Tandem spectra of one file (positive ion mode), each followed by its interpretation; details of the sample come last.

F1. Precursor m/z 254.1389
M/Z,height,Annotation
81.0712,0.04,
83.0505,0.03,
85.0298,0.03,
86.0606,0.08,C4H8NO+
87.0445,0.31,C4H7O2+
95.0504,0.03,
98.0614,0.04,
99.0444,0.06,C5H7O2+
109.0649,0.09,C7H9O+
120.0822,0.03,
141.9814,0.04,
150.0911,0.05,C9H12NO+
151.0753,0.08,C9H11O2+
153.0547,0.07,C8H9O3+
165.0544,0.04,C9H9O3+ (loss of C4H11NO)
173.0119,0.07,
175.0471,0.03,
175.0968,0.08,C8H15O4+ (loss of C5H5N)
176.1073,0.06,C11H14NO+ (loss of C2H6O3)
177.0571,0.06,
182.0838,0.03,
185.1025,0.04,
191.0252,0.08,
191.0722,0.03,
193.1001,0.05,
194.1172,0.08,C11H16NO2+ (loss of C2H4O2)
195.1157,0.05,
196.0970,0.08,C10H14NO3+ (loss of C3H6O)
203.1157,0.04,
208.1361,0.05,
211.0847,0.03,
219.0646,0.05,
236.1274,0.08,C13H18NO3+ (loss of H2O)
237.0783,0.04,
239.1021,0.07,
254.1383,1.00,precursor
ID: Ion formula C13H20NO4+; adduct and structure open. (p = 0.92). Elutes at 32 s.

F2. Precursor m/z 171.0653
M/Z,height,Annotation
79.0548,0.29,C6H7+ (loss of C2H4O4)
81.0341,0.30,C5H5O+ (loss of C3H6O3)
81.0704,0.32,C6H9+ (loss of C2H2O4)
83.0497,0.43,C5H7O+ (loss of C3H4O3)
83.0861,0.15,C6H11+ (loss of C2O4)
85.0290,0.12,C4H5O2+ (loss of C4H6O2)
85.0653,0.13,C5H9O+ (loss of C3H2O3)
89.0714,0.28,
93.0703,0.16,C7H9+ (loss of CH2O4)
95.0496,0.79,C6H7O+ (loss of C2H4O3)
97.0289,0.10,C5H5O2+ (loss of C3H6O2)
97.0652,0.59,C6H9O+ (loss of C2H2O3)
99.0445,0.31,C5H7O2+ (loss of C3H4O2)
99.0808,0.10,C6H11O+ (loss of C2O3)
107.0494,0.17,C7H7O+ (loss of CH2O2 + H2O)
107.0858,0.21,
109.0651,0.47,C7H9O+ (loss of CH2O3)
111.0443,1.00,C6H7O2+ (loss of C2H4O2)
111.0807,0.47,
113.0599,0.20,C6H9O2+ (loss of C2H2O2)
124.0759,0.15,
125.0598,0.96,C7H9O2+ (loss of CH2O2)
125.0962,0.21,
127.0770,0.19,
130.9678,0.12,
135.0441,0.14,C8H7O2+ (loss of 2 H2O)
137.0600,0.12,
139.0390,0.50,C7H7O3+ (loss of CH4O)
143.1066,0.17,
147.0325,0.12,
148.9770,0.32,
153.0182,0.42,
153.0547,0.31,C8H9O3+ (loss of H2O)
153.0909,0.47,
155.0706,0.13,
171.0649,0.16,precursor
ID: Ion formula C8H11O4+; adduct and structure open. Possibly formed in the source. (p = 1.00). Elutes at 36 s.

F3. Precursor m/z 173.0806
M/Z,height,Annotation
81.0704,0.44,C6H9+ (loss of C2H4O4)
83.0497,0.30,C5H7O+ (loss of C3H6O3)
83.0860,0.30,C6H11+ (loss of C2H2O4)
85.0289,0.19,C4H5O2+ (loss of C4H8O2)
85.0653,0.32,C5H9O+ (loss of C3H4O3)
87.0445,0.22,C4H7O2+ (loss of C4H6O2)
90.0554,0.22,
93.0703,0.24,C7H9+ (loss of CH4O4)
95.0496,0.43,C6H7O+ (loss of C2H6O3)
95.0860,0.24,C7H11+ (loss of CH2O4)
97.0288,0.16,C5H5O2+ (loss of C3H8O2)
97.0652,0.63,C6H9O+ (loss of C2H4O3)
99.0444,0.62,C5H7O2+ (loss of C3H6O2)
99.0808,1.00,C6H11O+ (loss of C2H2O3)
105.0388,0.14,
109.0651,0.47,C7H9O+ (loss of CH2O2 + H2O)
111.0443,0.16,C6H7O2+ (loss of C2H6O2)
111.0807,0.34,C7H11O+ (loss of CH2O3)
113.0598,0.21,C6H9O2+ (loss of C2H4O2)
114.0916,0.22,
115.0392,0.17,C5H7O3+ (loss of C3H6O)
115.0755,0.17,C6H11O2+ (loss of C2H2O2)
118.0863,0.23,
123.1170,0.16,
127.0755,0.77,C7H11O2+ (loss of CH2O2)
128.1071,0.27,
131.0358,0.13,
137.0598,0.26,C8H9O2+ (loss of 2 H2O)
139.0754,0.16,
142.1226,0.27,
149.9404,0.15,
155.0701,0.46,C8H11O3+ (loss of H2O)
155.1065,0.46,
156.1382,0.37,
157.0496,0.22,C7H9O4+ (loss of CH4)
173.0792,0.40,precursor
ID: Ion formula C8H13O4+; adduct and structure open. (p = 1.00). Elutes at 42 s.

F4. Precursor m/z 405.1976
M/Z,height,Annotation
86.0969,1.00,C5H12N+
87.1009,0.06,
88.0406,0.05,
90.0553,0.18,C3H8NO2+
118.0874,0.05,
123.0443,0.19,C7H7O2+
126.0564,0.05,
144.0654,0.17,C6H10NO3+
189.0868,0.17,C7H13N2O4+
189.1233,0.32,C8H17N2O3+
190.1292,0.04,
199.0712,0.19,C8H11N2O4+
215.0618,0.05,
217.0813,0.11,C8H13N2O5+
231.0353,0.05,C6H7N4O6+
254.0668,0.08,
284.1645,0.06,
312.1548,0.16,C14H22N3O5+ (loss of C2H7NO3)
ID: Ion C16H29N4O8+, likely [M+H]+ of C16H28N4O8; structure open. Class: Polypeptides. (p = 0.98). Elutes at 45 s.
Candidates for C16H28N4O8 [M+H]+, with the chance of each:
14% CC(C)CC(NC(=O)C(NC(=O)C(N)CC(=O)O)C(C)O)C(=O)NCC(=O)O (in silico)
4% CCC(C)C(NC(=O)C(NC(=O)C(N)CC(=O)O)C(C)O)C(=O)NCC(=O)O (in silico)
82% other

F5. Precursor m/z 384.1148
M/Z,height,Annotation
136.0634,0.07,
162.0771,0.08,C7H8N5+
188.0590,0.04,
192.0511,0.05,
206.0670,0.06,C8H8N5O2+
234.0623,0.09,C9H8N5O3+
252.0476,0.05,
252.0723,1.00,C9H10N5O4+ (piece *n1cnc2c(NC(CC(=O)O)C(=O)O)ncnc21)
253.0757,0.13,
384.1145,0.16,precursor
ID: [M+H]+ of S-N6-succinyladenosine (C14H17N5O8); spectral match. O=C(O)CC(Nc1ncnc2c1ncn2C1OC(CO)C(O)C1O)C(=O)O Stereochemistry is not determined. Belongs to Purine nucleosides. Elutes at 47 s.

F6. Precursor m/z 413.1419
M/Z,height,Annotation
185.0420,0.02,C6H10NaO5+
189.0521,0.04,C9H10NaO3+
250.0806,0.08,C11H15NaO5+•
251.0639,0.01,
251.0883,0.15,C11H16NaO5+
252.0932,0.02,
282.1487,0.01,
383.1378,0.01,
413.1413,1.00,precursor
ID: Ion C17H26NaO10+, likely [M+Na]+ of C17H26O10; structure open. (p = 0.97). Elutes at 53 s.
Candidates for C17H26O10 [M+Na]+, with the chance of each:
48% COc1cc(CC(O)CO)cc(OC)c1OC1OC(CO)C(O)C(O)C1O
52% other

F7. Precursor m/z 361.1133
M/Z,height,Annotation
85.0290,0.08,C4H5O2+
95.0495,0.17,C6H7O+
97.0298,0.04,
119.0831,0.05,
123.0442,0.31,C7H7O2+
140.0467,1.00,C7H8O3+•
141.0499,0.10,
155.0701,0.95,C8H11O3+
156.0739,0.09,
173.0833,0.04,
181.0494,0.28,C9H9O4+
199.0600,0.99,C9H11O5+
200.0635,0.13,
230.1072,0.55,
231.1085,0.04,
ID: Ion C15H21O10+, likely [M+H]+ of C15H20O10; structure open. Class: Tannins. (p = 0.97). Elutes at 64 s.
Candidates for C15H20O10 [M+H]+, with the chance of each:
29% Benzoic acid + 1O, 2MeO, O-Hex, COc1cc(C(=O)OC2OC(CO)C(O)C(O)C2O)cc(OC)c1O
13% Glucosyringic acid, COc1cc(C(=O)O)cc(OC)c1OC1OC(CO)C(O)C(O)C1O
58% other

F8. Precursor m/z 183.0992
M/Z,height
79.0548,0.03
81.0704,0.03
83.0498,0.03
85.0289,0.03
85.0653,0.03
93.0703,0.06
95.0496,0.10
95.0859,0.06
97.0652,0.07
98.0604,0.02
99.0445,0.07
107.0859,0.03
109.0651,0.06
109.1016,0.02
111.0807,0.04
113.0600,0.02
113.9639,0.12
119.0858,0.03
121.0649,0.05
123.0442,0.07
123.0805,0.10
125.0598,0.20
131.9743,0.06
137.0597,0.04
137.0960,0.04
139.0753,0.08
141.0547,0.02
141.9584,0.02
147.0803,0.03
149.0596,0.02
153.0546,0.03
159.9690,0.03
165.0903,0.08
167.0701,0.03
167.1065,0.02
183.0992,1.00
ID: Best formula C6H10N6O as [M+H]+; not identified further. Elutes at 64 s.

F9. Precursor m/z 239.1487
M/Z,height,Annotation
84.9602,0.10,
89.0602,1.00,C4H9O2+
90.0635,0.05,
95.0506,0.05,
99.0445,0.06,C5H7O2+
133.0859,0.45,
163.0752,0.05,
177.1123,0.06,C8H17O4+ (loss of C2H6O2)
188.0592,0.04,
195.1253,0.04,
216.0541,0.28,
223.1361,0.04,
234.0645,0.05,
239.1525,0.10,
ID: Ion formula C10H23O6+; adduct and structure open. Class: Organooxygen compounds. Possibly formed in the source. (p = 0.98). Elutes at 66 s.

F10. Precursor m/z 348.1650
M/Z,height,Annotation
85.0289,0.11,C4H5O2+
145.0494,0.04,C6H9O4+
151.0752,1.00,C9H11O2+
152.0786,0.11,
169.0858,0.05,C9H13O3+
ID: C15H22O8, [M+NH4]+: Homovanillyl alcohol 4-O-glucoside or an isomer (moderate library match). COc1cc(CCO)ccc1OC1OC(CO)C(O)C(O)C1O. Compound class: Organic oxygen compounds > Organooxygen compounds. Elutes at 66 s.

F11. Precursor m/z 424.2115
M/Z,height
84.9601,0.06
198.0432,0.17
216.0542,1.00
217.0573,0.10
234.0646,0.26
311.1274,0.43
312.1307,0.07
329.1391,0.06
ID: No confident match or formula. Elutes at 68 s.

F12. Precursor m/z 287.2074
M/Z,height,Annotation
85.0294,0.03,
95.0502,0.03,
95.0864,0.03,C7H11+
97.0771,0.03,
99.0444,0.06,C5H7O2+
109.0661,0.04,
112.0884,0.05,
114.1028,0.13,C5H12N3+
116.0718,0.04,
123.0454,0.05,
123.0813,0.03,
127.0390,0.06,C6H7O3+
130.0975,0.13,C5H12N3O+
135.0456,0.05,
139.0401,0.04,
143.1179,0.09,C7H15N2O+
158.0944,0.09,
171.1124,0.07,C8H15N2O2+
182.1539,0.49,C11H20NO+
183.1573,0.10,
184.1694,0.21,C11H22NO+
185.0500,0.03,
189.1252,0.08,C11H15N3+•
203.0596,0.02,
212.0738,0.04,
215.0619,0.04,
228.1590,0.17,C12H22NO3+ (loss of CH5N3)
230.0815,0.08,
241.0782,0.05,
243.2210,0.04,
252.1705,0.08,C13H22N3O2+ (loss of H2O + NH3)
253.1086,0.02,
259.0894,0.04,
270.1808,0.12,C13H24N3O3+ (loss of NH3)
271.1230,0.05,
287.2073,1.00,precursor
ID: Tentative composition C13H27N4O3+. (p = 0.57). Elutes at 71 s.

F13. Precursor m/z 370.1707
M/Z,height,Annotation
85.0289,0.56,C4H5O2+
97.0288,0.15,C5H5O2+
99.0445,0.13,C5H7O2+
103.0393,0.69,C4H7O3+
104.0438,0.04,
109.0285,0.11,C6H5O2+
127.0390,1.00,C6H7O3+
128.0437,0.06,
145.0495,0.61,C6H9O4+
146.0541,0.04,
163.0600,0.51,C6H11O5+
173.0924,0.11,
238.0939,0.10,
271.0807,0.11,C12H15O7+ (loss of C2H13NO3)
289.0964,0.06,
307.1025,0.08,C12H19O9+ (loss of C2H9NO)
ID: Ion C14H28NO10+, likely [M+NH4]+ of C14H24O10; structure open. Class: Saccharolipids. (p = 0.98). Elutes at 74 s.
Candidates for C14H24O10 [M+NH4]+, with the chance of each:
23% CCOC1OC(COC(=O)CC(C)(O)CC(=O)O)C(O)C(O)C1O
7% CCOC1OC(CO)C(OC(=O)CC(C)(O)CC(=O)O)C(O)C1O
70% other

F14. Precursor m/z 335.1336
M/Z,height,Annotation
81.0340,0.22,C5H5O+
85.0289,0.45,C4H5O2+
99.0444,0.24,C5H7O2+
103.0393,0.63,C4H7O3+
109.0287,0.24,C6H5O2+
127.0391,1.00,C6H7O3+
128.0440,0.09,
145.0494,0.09,C6H9O4+
181.0861,0.04,C10H13O3+
187.0600,0.09,C8H11O5+
ID: Ion formula C14H23O9+; adduct and structure open. (p = 0.99). Elutes at 74 s.

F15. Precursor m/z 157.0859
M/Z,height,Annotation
79.0548,0.05,C6H7+ (loss of C2H6O3)
81.0704,0.08,C6H9+ (loss of C2H4O3)
83.0497,0.08,C5H7O+ (loss of C3H6O2)
84.0449,0.06,
93.0703,0.42,C7H9+ (loss of CH2O2 + H2O)
94.0737,0.04,
95.0496,0.06,C6H7O+ (loss of C2H6O2)
95.0859,0.24,C7H11+ (loss of CH2O3)
97.0080,0.12,
97.0652,1.00,C6H9O+ (loss of C2H4O2)
98.0685,0.07,
99.0444,0.08,C5H7O2+ (loss of C3H6O)
99.0808,0.08,C6H11O+ (loss of C2H2O2)
106.9922,0.19,
111.0807,0.46,C7H11O+ (loss of CH2O2)
113.0963,0.11,C7H13O+ (loss of CO2)
115.0755,0.08,C6H11O2+ (loss of C2H2O)
123.0805,0.09,
125.0026,0.39,
125.9611,0.04,
128.9508,0.20,
135.9453,0.12,
139.0753,0.30,C8H11O2+ (loss of H2O)
141.0909,0.18,
146.9612,0.12,
153.9558,0.07,
157.0858,0.44,precursor
ID: Ion formula C8H13O3+; adduct and structure open. (p = 0.99). Elutes at 77 s.

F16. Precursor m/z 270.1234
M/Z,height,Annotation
93.0586,0.01,
94.0656,0.02,C6H8N+
95.0495,0.01,C6H7O+
99.0453,0.01,
106.0655,0.01,C7H8N+
114.0916,0.01,
119.0605,0.11,C7H7N2+
120.0641,0.01,
134.0600,0.07,C8H8NO+
135.0635,0.01,
195.0912,0.01,C13H11N2+ (loss of C2H5NO2)
212.1180,0.05,C13H14N3+ (loss of C2H2O2)
213.1217,0.01,
243.0537,0.01,
270.1234,1.00,precursor
ID: Ion C15H16N3O2+, likely [M+H]+ of C15H15N3O2; structure open. (p = 0.94). Elutes at 78 s.

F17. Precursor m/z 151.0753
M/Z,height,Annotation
79.0548,0.28,C6H7+ (loss of C3H4O2)
81.0340,0.15,C5H5O+ (loss of C4H6O)
81.0704,0.24,C6H9+ (loss of C3H2O2)
91.0548,0.22,C7H7+ (loss of C2H4O2)
93.0350,0.07,
93.0703,0.38,C7H9+ (loss of C2H2O2)
95.0495,0.82,C6H7O+ (loss of C3H4O)
95.0870,0.46,
97.0652,0.07,C6H9O+ (loss of C3H2O)
100.0258,0.08,
105.0702,1.00,C8H9+ (loss of CH2O2)
106.0736,0.11,
107.0494,0.15,C7H7O+ (loss of C2H4O)
107.0858,0.37,C8H11+ (loss of CO2)
107.9603,0.11,
109.0651,0.65,C7H9O+ (loss of C2H2O)
111.0444,0.54,C6H7O2+ (loss of C3H4)
111.0808,0.09,
115.0544,0.11,C9H7+ (loss of 2 H2O)
116.0140,0.07,
117.0400,0.08,
118.0467,0.07,
123.0448,0.07,C7H7O2+ (loss of C2H4)
123.0805,0.62,
123.9645,0.07,
124.0853,0.07,
125.0192,0.10,
125.0598,0.37,C7H9O2+ (loss of C2H2)
125.0962,0.08,
128.0212,0.14,
130.0466,0.09,
133.0648,0.79,C9H9O+ (loss of H2O)
134.0700,0.08,
135.0458,0.07,
135.0805,0.09,
151.0751,0.76,precursor
ID: Ion formula C9H11O2+; adduct and structure open. (p = 1.00). Elutes at 79 s.

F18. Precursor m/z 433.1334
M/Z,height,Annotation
151.0392,0.07,C8H7O3+
181.0494,1.00,C9H9O4+
182.0526,0.12,
303.0857,0.14,C16H15O6+
ID: Ion formula C18H25O12+; adduct and structure open. (p = 0.97). Elutes at 85 s.

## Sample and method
Species named by the depositors: Bike
MS platform: Q Exactive
Study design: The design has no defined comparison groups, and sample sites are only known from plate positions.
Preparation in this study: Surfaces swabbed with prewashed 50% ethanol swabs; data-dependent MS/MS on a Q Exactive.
Material: swab of bike, helmet or lock surface
Extract: 50% ethanol swab
Setting: bike and helmet surfaces
Project: Wide MS Course Human Habitat Group 1
Accession: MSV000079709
